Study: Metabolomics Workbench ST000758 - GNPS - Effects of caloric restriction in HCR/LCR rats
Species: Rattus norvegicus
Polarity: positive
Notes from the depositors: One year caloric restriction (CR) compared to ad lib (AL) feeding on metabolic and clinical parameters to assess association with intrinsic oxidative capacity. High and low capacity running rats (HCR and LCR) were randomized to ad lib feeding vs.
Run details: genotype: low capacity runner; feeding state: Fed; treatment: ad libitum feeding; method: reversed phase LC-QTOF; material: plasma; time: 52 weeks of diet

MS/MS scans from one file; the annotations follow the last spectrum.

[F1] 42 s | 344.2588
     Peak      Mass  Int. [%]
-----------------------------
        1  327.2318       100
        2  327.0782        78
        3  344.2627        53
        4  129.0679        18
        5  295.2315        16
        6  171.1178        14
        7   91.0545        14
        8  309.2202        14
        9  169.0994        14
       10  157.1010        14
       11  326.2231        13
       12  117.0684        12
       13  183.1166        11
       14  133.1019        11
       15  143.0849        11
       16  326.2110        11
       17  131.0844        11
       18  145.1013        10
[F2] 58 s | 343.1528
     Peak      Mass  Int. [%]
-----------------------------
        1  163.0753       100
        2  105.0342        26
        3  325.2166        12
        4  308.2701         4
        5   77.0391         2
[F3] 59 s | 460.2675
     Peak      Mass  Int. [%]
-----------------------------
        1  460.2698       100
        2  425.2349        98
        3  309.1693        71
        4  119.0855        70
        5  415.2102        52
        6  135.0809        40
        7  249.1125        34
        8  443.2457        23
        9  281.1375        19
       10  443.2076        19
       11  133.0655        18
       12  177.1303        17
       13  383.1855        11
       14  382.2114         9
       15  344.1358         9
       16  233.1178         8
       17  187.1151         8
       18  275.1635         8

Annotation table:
F1 (344.2588): The ion is C22H34NO2+.
Assigned peaks: 91.0545 C7H7+ | 133.1019 C10H13+ | 143.0849 C11H11+ | 145.1013 C11H13+ | 157.1010 C12H13+ | 171.1178 C13H15+ | 183.1166 C14H15+ | 295.2315 C21H29N+• | 309.2202 C22H29O+ loss of H2O + NH3 | 326.2231 C22H30O2+• | 327.2318 C22H31O2+ loss of NH3 | 344.2627 C22H34NO2+ (precursor)
F2 (343.1528): The ion is C20H23O5+. Class: Benzene and substituted derivatives.
Assigned peaks: 105.0342 C7H5O+ | 163.0753 C10H11O2+
F3 (460.2675): C26H38NO6+; most likely C26H34O6 as [M+NH4]+. No structure assigned.
Assigned peaks: 119.0855 C9H11+ | 133.0655 C9H9O+ | 135.0809 C9H11O+ | 233.1178 C14H17O3+ | 249.1125 C14H17O4+ | 275.1635 C17H23O3+ | 281.1375 C15H21O5+ | 309.1693 C17H25O5+ | 383.1855 C23H27O5+ loss of C3H11NO | 415.2102 C24H31O6+ loss of C2H7N | 425.2349 C26H33O5+ loss of H2O + NH3 | 443.2457 C26H35O6+ loss of NH3 | 460.2698 C26H38NO6+ (precursor)
